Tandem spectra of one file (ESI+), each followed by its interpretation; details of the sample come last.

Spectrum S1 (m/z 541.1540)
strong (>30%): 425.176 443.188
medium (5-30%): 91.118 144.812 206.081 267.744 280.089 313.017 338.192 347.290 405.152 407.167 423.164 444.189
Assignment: No confident match or formula. RT 4.2 min.

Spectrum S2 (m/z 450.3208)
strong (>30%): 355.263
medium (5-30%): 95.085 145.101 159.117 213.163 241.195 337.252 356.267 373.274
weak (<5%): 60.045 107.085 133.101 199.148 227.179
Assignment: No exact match. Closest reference: a known compound, CC(CCC(=O)O)C1CCC2C3C(O)CC4CC(NCC(=O)O)CCC4(C)C3CC(O)C12C ([M+H]+ 466.3163), shifted by -15.9949 (-O). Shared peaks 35, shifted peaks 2. Formula C26H43NO5, [M+H]+. Suggests one oxygen fewer (a deoxy form). The formula is firmer than the structure. RT 4.3 min.
Fragment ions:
373.274 = C24H37O3+ (C2H7NO2 lost)
355.263 = C24H35O2+ (C2H9NO3 lost)
337.252 = C24H33O+ (C2H11NO4 lost)
241.195 = C18H25+
227.179 = C17H23+
213.163 = C16H21+
199.148 = C15H19+
159.117 = C12H15+
145.101 = C11H13+
133.101 = C10H13+
107.085 = C8H11+
95.085 = C7H11+
60.045 = C2H6NO+

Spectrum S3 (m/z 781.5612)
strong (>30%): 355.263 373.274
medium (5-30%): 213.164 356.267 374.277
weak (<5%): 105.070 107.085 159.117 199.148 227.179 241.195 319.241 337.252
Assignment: The ion is C48H77O8+. Class: Steroids and steroid derivatives. (p = 1.00). RT 4.3 min.
Fragment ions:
373.274 = C24H37O3+
355.263 = C24H35O2+
337.252 = C24H33O+
241.195 = C18H25+
213.164 = C16H21+
159.117 = C12H15+

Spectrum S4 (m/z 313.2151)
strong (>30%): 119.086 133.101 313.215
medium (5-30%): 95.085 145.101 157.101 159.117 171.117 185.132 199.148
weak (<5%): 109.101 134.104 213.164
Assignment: The ion is C21H29O2+. (p = 0.95). RT 4.3 min.
Fragment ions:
313.215 = C21H29O2+ precursor
213.164 = C16H21+ (C5H8O2 lost)
199.148 = C15H19+ (C6H10O2 lost)
185.132 = C14H17+ (C7H12O2 lost)
171.117 = C13H15+ (C8H14O2 lost)
159.117 = C12H15+ (C9H14O2 lost)
157.101 = C12H13+ (C9H16O2 lost)
145.101 = C11H13+ (C10H16O2 lost)
133.101 = C10H13+ (C11H16O2 lost)
119.086 = C9H11+ (C12H18O2 lost)
109.101 = C8H13+
95.085 = C7H11+

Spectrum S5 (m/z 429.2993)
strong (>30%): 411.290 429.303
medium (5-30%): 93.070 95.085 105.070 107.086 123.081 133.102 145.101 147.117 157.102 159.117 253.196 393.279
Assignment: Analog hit: Gitoxigenin | CC12CCC(O)CC1CCC1C2CCC2(C)C(C3=CC(=O)OC3)C(O)CC12O | [M+H-H2O]+ | delta +56.0626 | +C4H8. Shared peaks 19, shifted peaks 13. That gives C27H41O4+. The scaffold is a hypothesis. RT 4.4 min.
Fragment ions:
429.303 = C27H41O4+ precursor
411.290 = C27H39O3+ (H2O lost)
393.279 = C27H37O2+ (2 H2O lost)
253.196 = C19H25+ (C8H16O4 lost)
159.117 = C12H15+
157.102 = C12H13+
147.117 = C11H15+
145.101 = C11H13+
133.102 = C10H13+
123.081 = C8H11O+
107.086 = C8H11+
105.070 = C8H9+
95.085 = C7H11+
93.070 = C7H9+

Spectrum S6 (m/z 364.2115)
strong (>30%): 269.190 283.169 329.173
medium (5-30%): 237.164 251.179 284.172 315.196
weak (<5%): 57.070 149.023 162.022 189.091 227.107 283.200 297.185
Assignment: Ion C20H30NO5+, likely [M+NH4]+ of C20H26O5; structure open. (p = 0.94). RT 4.6 min.
Possible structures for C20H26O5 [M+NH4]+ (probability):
CC(C(=O)O)c1ccc2c(c1)C(O)CC1C(C)(C(=O)O)CCCC21C (in silico): 8%
CC(CO)c1ccc2c(c1)C(=O)CC1C(C)(C(=O)O)CCC(O)C21C: 5%
other: 87%
Fragment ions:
329.173 = C20H25O4+ (H2O + NH3 lost)
283.169 = C19H23O2+ (CH7NO3 lost)
269.190 = C19H25O+ (CH5NO4 lost)
251.179 = C19H23+ (CH7NO5 lost)
237.164 = C18H21+ (C2H9NO5 lost)
57.070 = C4H9+

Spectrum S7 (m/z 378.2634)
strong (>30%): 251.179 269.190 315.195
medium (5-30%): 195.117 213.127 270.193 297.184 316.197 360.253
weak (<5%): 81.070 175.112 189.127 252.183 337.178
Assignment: The ion is C22H36NO4+. Class: Prenol lipids. (p = 0.99). RT 4.6 min.
Fragment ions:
360.253 = C22H34NO3+ (H2O lost)
315.195 = C20H27O3+ (C2H9NO lost)
297.184 = C20H25O2+ (C2H11NO2 lost)
269.190 = C19H25O+ (C3H11NO3 lost)
251.179 = C19H23+ (C3H13NO4 lost)
195.117 = C15H15+ (C7H21NO4 lost)
175.112 = C12H15O+
81.070 = C6H9+

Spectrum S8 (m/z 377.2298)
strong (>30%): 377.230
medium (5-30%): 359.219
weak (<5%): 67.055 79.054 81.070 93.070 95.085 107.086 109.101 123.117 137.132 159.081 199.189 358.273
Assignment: Ion C20H34NaO5+, likely [M+Na]+ of C20H34O5; structure open. (p = 0.96). RT 4.7 min.
Possible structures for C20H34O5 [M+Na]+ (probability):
dinoprost, CCCCCC(O)C=CC1C(O)CC(O)C1CC=CCCCC(=O)O: 30%
5-F2c-IsoP, CCCCCC=CCC1C(O)CC(O)C1C=CC(O)CCCC(=O)O: 6%
other: 64%
Fragment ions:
377.230 = C20H34NaO5+ precursor
359.219 = C20H32NaO4+ (H2O lost)
159.081 = C11H11O+
137.132 = C10H17+
123.117 = C9H15+
109.101 = C8H13+
107.086 = C8H11+
95.085 = C7H11+
93.070 = C7H9+
81.070 = C6H9+
79.054 = C6H7+
67.055 = C5H7+

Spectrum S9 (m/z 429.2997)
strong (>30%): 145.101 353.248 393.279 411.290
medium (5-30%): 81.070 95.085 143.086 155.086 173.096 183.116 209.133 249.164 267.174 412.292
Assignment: Level 3: related to the [M+H-2H2O]+ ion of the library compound, CC(CCCC(C)C1CCC2C3C(O)CC4CC(O)C(O)CC4(C)C3CC(O)C12C)C(=O)O, with -H2 (-2.0157 Da). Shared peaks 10, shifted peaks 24. That gives C27H41O4+. The link is tentative. RT 4.8 min.
Fragment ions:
411.290 = C27H39O3+ (H2O lost)
393.279 = C27H37O2+ (2 H2O lost)
353.248 = C24H33O2+ (C3H8O2 lost)
267.174 = C19H23O+ (C8H18O3 lost)
209.133 = C16H17+
183.116 = C14H15+
155.086 = C12H11+
145.101 = C11H13+
143.086 = C11H11+
95.085 = C7H11+

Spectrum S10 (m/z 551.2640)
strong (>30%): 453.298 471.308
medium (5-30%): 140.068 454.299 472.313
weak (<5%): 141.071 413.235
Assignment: Ion C27H44NaO8S+, likely [M+Na]+ of C27H44O8S; structure open. Class: Steroids and steroid derivatives. (p = 0.91). RT 5.0 min.
Fragment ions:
471.308 = C27H44NaO5+ (SO3 lost)
453.298 = C27H42NaO4+ (H2O4S lost)

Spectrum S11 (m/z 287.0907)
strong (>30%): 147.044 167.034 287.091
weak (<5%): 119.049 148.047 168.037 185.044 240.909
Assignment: C16H14O5, seen as [M+H]+. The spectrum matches Sakuranetin, COc1cc(O)c2c(c1)OC(c1ccc(O)cc1)CC2=O (MSI level 2). RT 5.0 min.
Fragment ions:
287.091 = C16H15O5+ precursor
167.034 = C8H7O4+ (C8H8O lost)
147.044 = C9H7O2+ (C7H8O3 lost)
119.049 = C8H7O+ (C8H8O4 lost)

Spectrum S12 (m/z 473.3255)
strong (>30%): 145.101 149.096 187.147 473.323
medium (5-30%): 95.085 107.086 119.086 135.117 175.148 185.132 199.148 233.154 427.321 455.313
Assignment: Ion C29H45O5+, likely [M+H]+ of C29H44O5; structure open. (p = 0.93). RT 5.0 min.
Fragment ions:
473.323 = C29H45O5+ precursor
427.321 = C28H43O3+ (CH2O2 lost)
233.154 = C15H21O2+
199.148 = C15H19+
187.147 = C14H19+
185.132 = C14H17+
175.148 = C13H19+
149.096 = C10H13O+
145.101 = C11H13+
135.117 = C10H15+
119.086 = C9H11+
107.086 = C8H11+
95.085 = C7H11+

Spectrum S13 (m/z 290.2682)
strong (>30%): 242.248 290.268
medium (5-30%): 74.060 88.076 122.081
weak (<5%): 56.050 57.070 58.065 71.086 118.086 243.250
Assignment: The ion is C16H36NO3+. Class: Organonitrogen compounds. (p = 0.99). RT 5.1 min.
Fragment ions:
290.268 = C16H36NO3+ precursor
242.248 = C15H32NO+ (CH4O2 lost)
122.081 = C4H12NO3+ (C12H24 lost)
118.086 = C5H12NO2+ (C11H24O lost)
88.076 = C4H10NO+
74.060 = C3H8NO+
58.065 = C3H8N+
57.070 = C4H9+
56.050 = C3H6N+

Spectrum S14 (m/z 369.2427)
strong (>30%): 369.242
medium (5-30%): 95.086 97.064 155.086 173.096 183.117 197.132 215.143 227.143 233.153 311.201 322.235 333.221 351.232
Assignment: Precursor ion composition C24H33O3+; no structure assigned. RT 5.1 min.
Fragment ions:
369.242 = C24H33O3+ precursor
351.232 = C24H31O2+ (H2O lost)
333.221 = C24H29O+ (2 H2O lost)
311.201 = C21H27O2+ (C3H6O lost)
233.153 = C15H21O2+ (C9H12O lost)
227.143 = C16H19O+ (C8H14O2 lost)
215.143 = C15H19O+ (C9H14O2 lost)
197.132 = C15H17+ (C9H16O3 lost)
183.117 = C14H15+ (C10H18O3 lost)
173.096 = C12H13O+ (C12H20O2 lost)
155.086 = C12H11+
97.064 = C6H9O+
95.086 = C7H11+

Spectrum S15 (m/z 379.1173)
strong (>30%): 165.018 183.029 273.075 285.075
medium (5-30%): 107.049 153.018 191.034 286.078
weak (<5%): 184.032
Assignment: The ion is C22H19O6+. (p = 1.00). RT 5.2 min.
Fragment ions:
285.075 = C16H13O5+ (C6H6O lost)
273.075 = C15H13O5+ (C7H6O lost)
191.034 = C10H7O4+ (C12H12O2 lost)
183.029 = C8H7O5+ (C14H12O lost)
165.018 = C8H5O4+
153.018 = C7H5O4+
107.049 = C7H7O+

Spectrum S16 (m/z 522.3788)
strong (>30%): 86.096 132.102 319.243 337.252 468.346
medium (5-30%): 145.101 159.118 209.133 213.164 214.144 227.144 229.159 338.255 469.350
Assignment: [M+H]+ of C30H51NO6: Leucocholic acid, CC(C)CC(NC(=O)CCC(C)C1CCC2C3C(O)CC4CC(O)CCC4(C)C3CC(O)C12C)C(=O)O, or an isomer much like it. Class: Steroids and steroid derivatives. (p = 0.95). RT 5.2 min.
Possible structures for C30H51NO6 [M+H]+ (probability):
Leucocholic acid, CC(C)CC(NC(=O)CCC(C)C1CCC2C3C(O)CC4CC(O)CCC4(C)C3CC(O)C12C)C(=O)O: 8%
Ile-CA, CCC(C)C(NC(=O)CCC(C)C1CCC2C3C(O)CC4CC(O)CCC4(C)C3CC(O)C12C)C(=O)O: 6%
CC(CCC(=O)NCCCCCC(=O)O)C1CCC2C3C(O)CC4CC(O)CCC4(C)C3CC(O)C12C: 6%
CCC(C)C(NC(=O)CCC(C)C1CCC2C3CC(O)C4CC(O)CCC4(C)C3CC(O)C12C)C(=O)O: 3%
COC(=O)C(NC(=O)CCC(C)C1CCC2C3C(O)CC4CC(O)CCC4(C)C3CC(O)C12C)C(C)C: 3%
other: 74%
Fragment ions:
468.346 = C30H46NO3+ (3 H2O lost)
229.159 = C16H21O+
227.144 = C16H19O+
214.144 = C11H20NO3+
213.164 = C16H21+
209.133 = C16H17+
145.101 = C11H13+
132.102 = C6H14NO2+
86.096 = C5H12N+

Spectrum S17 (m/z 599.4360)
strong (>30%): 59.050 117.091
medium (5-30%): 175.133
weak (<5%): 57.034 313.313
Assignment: [M+H]+, C30H62O11, CC(O)COC(C)COC(C)COC(C)COC(C)COC(C)COC(C)COC(C)COC(C)COC(C)CO, PPG (10) [level 2]. RT 5.2 min.
Fragment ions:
175.133 = C9H19O3+
117.091 = C6H13O2+
59.050 = C3H7O+
57.034 = C3H5O+

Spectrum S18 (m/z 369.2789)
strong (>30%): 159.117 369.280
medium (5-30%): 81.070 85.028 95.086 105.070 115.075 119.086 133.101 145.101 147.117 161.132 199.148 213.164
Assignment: The ion is C25H37O2+. Class: Steroids and steroid derivatives. (p = 1.00). RT 5.3 min.
Fragment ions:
369.280 = C25H37O2+ precursor
213.164 = C16H21+ (C9H16O2 lost)
199.148 = C15H19+ (C10H18O2 lost)
161.132 = C12H17+
159.117 = C12H15+
147.117 = C11H15+
145.101 = C11H13+
133.101 = C10H13+
119.086 = C9H11+
115.075 = C6H11O2+
105.070 = C8H9+
95.086 = C7H11+
85.028 = C4H5O2+
81.070 = C6H9+

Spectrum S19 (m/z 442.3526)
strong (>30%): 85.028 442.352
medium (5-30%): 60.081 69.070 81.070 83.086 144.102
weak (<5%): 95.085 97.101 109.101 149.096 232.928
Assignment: Fragments are those of a acylcarnitine. Mass fits CAR 18:1;O, C25H47NO5, as [M+H]+. RT 5.3 min.
Fragment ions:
442.352 = C25H48NO5+ precursor
149.096 = C10H13O+
144.102 = C7H14NO2+
109.101 = C8H13+
97.101 = C7H13+
95.085 = C7H11+
85.028 = C4H5O2+
83.086 = C6H11+
81.070 = C6H9+
69.070 = C5H9+
60.081 = C3H10N+

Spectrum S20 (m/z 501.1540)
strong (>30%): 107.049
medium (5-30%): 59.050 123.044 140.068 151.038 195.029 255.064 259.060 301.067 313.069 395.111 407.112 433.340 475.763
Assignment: Ion C29H25O8+, likely [M+H]+ of C29H24O8; structure open. Class: Diarylheptanoids. (p = 0.93). RT 5.3 min.
Possible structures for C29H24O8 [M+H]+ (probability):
gericudranin D, O=C1c2c(O)c(Cc3ccc(O)cc3)c(O)c(Cc3ccc(O)cc3)c2OC(c2ccc(O)cc2)C1O: 13%
other: 87%
Fragment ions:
407.112 = C23H19O7+ (C6H6O lost)
395.111 = C22H19O7+ (C7H6O lost)
313.069 = C17H13O6+ (C12H12O2 lost)
259.060 = C14H11O5+
195.029 = C9H7O5+
123.044 = C7H7O2+
107.049 = C7H7O+
59.050 = C3H7O+

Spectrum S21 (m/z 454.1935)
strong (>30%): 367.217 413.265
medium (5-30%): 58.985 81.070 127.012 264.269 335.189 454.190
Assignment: No confident match or formula. RT 5.5 min.

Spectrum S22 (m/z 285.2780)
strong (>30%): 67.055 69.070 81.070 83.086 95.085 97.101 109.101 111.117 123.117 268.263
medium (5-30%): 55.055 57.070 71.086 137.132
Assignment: The ion is C18H37O2+. (p = 1.00). RT 5.5 min.
Fragment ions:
137.132 = C10H17+ (C8H20O2 lost)
123.117 = C9H15+ (C9H22O2 lost)
111.117 = C8H15+ (C10H22O2 lost)
109.101 = C8H13+ (C10H24O2 lost)
97.101 = C7H13+ (C11H24O2 lost)
95.085 = C7H11+ (C11H26O2 lost)
83.086 = C6H11+
81.070 = C6H9+
71.086 = C5H11+
69.070 = C5H9+
67.055 = C5H7+
57.070 = C4H9+
55.055 = C4H7+

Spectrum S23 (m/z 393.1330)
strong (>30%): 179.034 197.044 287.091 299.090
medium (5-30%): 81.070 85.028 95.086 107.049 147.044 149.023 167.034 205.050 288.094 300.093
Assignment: Level 3: related to the [M+H]+ ion of 2',4'-dihydroxy-3'-(2-hydroxy benzyl)-6'-methoxy chalcone, COc1cc(O)c(Cc2ccccc2O)c(O)c1C(=O)C=Cc1ccccc1, with +O (+15.9949 Da). (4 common, 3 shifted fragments) Formula C23H20O6, [M+H]+. Treat the relationship as a lead only. RT 5.6 min.
Fragment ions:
299.090 = C17H15O5+ (C6H6O lost)
287.091 = C16H15O5+ (C7H6O lost)
197.044 = C9H9O5+ (C14H12O lost)
179.034 = C9H7O4+
167.034 = C8H7O4+
149.023 = C8H5O3+
147.044 = C9H7O2+
107.049 = C7H7O+

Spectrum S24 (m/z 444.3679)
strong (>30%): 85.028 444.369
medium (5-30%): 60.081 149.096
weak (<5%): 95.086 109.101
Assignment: [M+H]+ of CAR 18:0;O, C25H49NO5 (rule-based lipid annotation). The places of the oxygens and of any double bond are not determined. RT 5.6 min.
Fragment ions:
444.369 = C25H50NO5+ precursor
149.096 = C10H13O+
109.101 = C8H13+
95.086 = C7H11+
85.028 = C4H5O2+
60.081 = C3H10N+

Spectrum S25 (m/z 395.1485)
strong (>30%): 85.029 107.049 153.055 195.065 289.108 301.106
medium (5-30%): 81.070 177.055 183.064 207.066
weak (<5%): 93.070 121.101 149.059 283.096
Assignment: Ion C23H23O6+, likely [M+H]+ of C23H22O6; structure open. (p = 0.97). RT 5.6 min.
Possible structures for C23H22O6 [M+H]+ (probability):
COc1cc(O)c(Cc2ccccc2O)c(O)c1C(=O)CCc1ccc(O)cc1: 47%
other: 53%
Fragment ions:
301.106 = C17H17O5+ (C6H6O lost)
289.108 = C16H17O5+ (C7H6O lost)
207.066 = C11H11O4+ (C12H12O2 lost)
195.065 = C10H11O4+
183.064 = C9H11O4+
177.055 = C10H9O3+
153.055 = C8H9O3+
121.101 = C9H13+
107.049 = C7H7O+
85.029 = C4H5O2+
81.070 = C6H9+

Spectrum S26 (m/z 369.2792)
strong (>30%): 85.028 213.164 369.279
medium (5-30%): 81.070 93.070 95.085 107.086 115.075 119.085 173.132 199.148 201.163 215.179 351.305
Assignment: Ion C25H37O2+, likely [M+H-2H2O]+ of C25H40O4; structure open. (p = 0.90). RT 5.7 min.
Fragment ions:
369.279 = C25H37O2+ precursor
215.179 = C16H23+ (C9H14O2 lost)
213.164 = C16H21+ (C9H16O2 lost)
201.163 = C15H21+ (C10H16O2 lost)
199.148 = C15H19+ (C10H18O2 lost)
173.132 = C13H17+ (C12H20O2 lost)
119.085 = C9H11+
115.075 = C6H11O2+
107.086 = C8H11+
95.085 = C7H11+
93.070 = C7H9+
85.028 = C4H5O2+
81.070 = C6H9+

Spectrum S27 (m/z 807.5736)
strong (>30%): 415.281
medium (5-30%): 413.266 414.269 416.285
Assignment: The ion is C48H80NaO8+. Class: Steroids and steroid derivatives. (p = 1.00). RT 5.7 min.
Fragment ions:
415.281 = C24H40NaO4+
413.266 = C24H38NaO4+

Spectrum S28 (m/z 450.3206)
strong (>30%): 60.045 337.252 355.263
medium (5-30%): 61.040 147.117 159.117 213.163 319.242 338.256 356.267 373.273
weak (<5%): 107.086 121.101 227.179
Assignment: Best ion formula, uncertain: C26H44NO5+. (p = 0.78). RT 5.8 min.
Fragment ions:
373.273 = C24H37O3+ (C2H7NO2 lost)
355.263 = C24H35O2+ (C2H9NO3 lost)
337.252 = C24H33O+ (C2H11NO4 lost)
319.242 = C24H31+ (C2H13NO5 lost)
227.179 = C17H23+
213.163 = C16H21+
159.117 = C12H15+
147.117 = C11H15+
121.101 = C9H13+

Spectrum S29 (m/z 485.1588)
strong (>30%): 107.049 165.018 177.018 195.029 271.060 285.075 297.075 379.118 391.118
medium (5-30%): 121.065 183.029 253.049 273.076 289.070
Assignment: Ion C29H25O7+, likely [M+H]+ of C29H24O7; structure open. Class: Diarylheptanoids. (p = 1.00). RT 5.8 min.
Fragment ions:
391.118 = C23H19O6+ (C6H6O lost)
379.118 = C22H19O6+ (C7H6O lost)
297.075 = C17H13O5+ (C12H12O2 lost)
289.070 = C15H13O6+ (C14H12O lost)
285.075 = C16H13O5+
273.076 = C15H13O5+
271.060 = C15H11O5+
253.049 = C15H9O4+
195.029 = C9H7O5+
183.029 = C8H7O5+
177.018 = C9H5O4+
165.018 = C8H5O4+
121.065 = C8H9O+
107.049 = C7H7O+

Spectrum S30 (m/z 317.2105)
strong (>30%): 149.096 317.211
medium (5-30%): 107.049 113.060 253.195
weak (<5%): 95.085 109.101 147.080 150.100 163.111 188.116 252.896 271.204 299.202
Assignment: The ion is C20H29O3+. (p = 1.00). RT 5.9 min.
Fragment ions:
317.211 = C20H29O3+ precursor
299.202 = C20H27O2+ (H2O lost)
253.195 = C19H25+ (CH2O2 + H2O lost)
163.111 = C11H15O+ (C9H14O2 lost)
149.096 = C10H13O+ (C10H16O2 lost)
147.080 = C10H11O+ (C10H18O2 lost)
113.060 = C6H9O2+
109.101 = C8H13+
107.049 = C7H7O+
95.085 = C7H11+

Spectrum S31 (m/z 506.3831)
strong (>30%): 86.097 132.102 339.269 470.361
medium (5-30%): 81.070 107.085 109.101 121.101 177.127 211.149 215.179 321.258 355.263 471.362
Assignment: Ion C30H52NO5+, likely [M+H]+ of C30H51NO5; structure open. (p = 0.96). RT 6.0 min.
Possible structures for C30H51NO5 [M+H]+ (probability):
leucinodeoxycholic acid, CC(C)CC(NC(=O)CCC(C)C1CCC2C3CCC4CC(O)CCC4(C)C3CC(O)C12C)C(=O)O: 49%
Ile-DCA, CCC(C)C(NC(=O)CCC(C)C1CCC2C3CCC4CC(O)CCC4(C)C3CC(O)C12C)C(=O)O: 11%
Leucine conjugated chenodeoxycholic acid, CC(C)CC(NC(=O)CCC(C)C1CCC2C3C(O)CC4CC(O)CCC4(C)C3CCC12C)C(=O)O: 3%
other: 37%
Fragment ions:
470.361 = C30H48NO3+ (2 H2O lost)
215.179 = C16H23+
211.149 = C16H19+
177.127 = C12H17O+
132.102 = C6H14NO2+
121.101 = C9H13+
109.101 = C8H13+
107.085 = C8H11+
86.097 = C5H12N+
81.070 = C6H9+

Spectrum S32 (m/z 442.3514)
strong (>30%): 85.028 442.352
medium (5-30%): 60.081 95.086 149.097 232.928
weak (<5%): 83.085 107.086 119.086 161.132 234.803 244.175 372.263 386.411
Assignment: Lipid: CAR 18:1;O (C25H47NO5, [M+H]+). RT 6.0 min.
Fragment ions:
442.352 = C25H48NO5+ precursor
149.097 = C10H13O+
119.086 = C9H11+
107.086 = C8H11+
95.086 = C7H11+
85.028 = C4H5O2+
83.085 = C6H11+
60.081 = C3H10N+

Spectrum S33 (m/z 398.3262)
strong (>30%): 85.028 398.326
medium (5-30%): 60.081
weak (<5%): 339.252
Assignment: Lipid: CAR 16:1 (C23H43NO4, [M+H]+). RT 6.1 min.
Fragment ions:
398.326 = C23H44NO4+ precursor
85.028 = C4H5O2+
60.081 = C3H10N+

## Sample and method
Source: Mus musculus
MS platform: Q Exactive
Preparation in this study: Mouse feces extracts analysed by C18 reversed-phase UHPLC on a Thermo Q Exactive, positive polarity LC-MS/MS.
Genotype: Fpr1 knockout
Medium: high-fat diet
Material: feces
Data set: SEED - Fpr1
Keywords: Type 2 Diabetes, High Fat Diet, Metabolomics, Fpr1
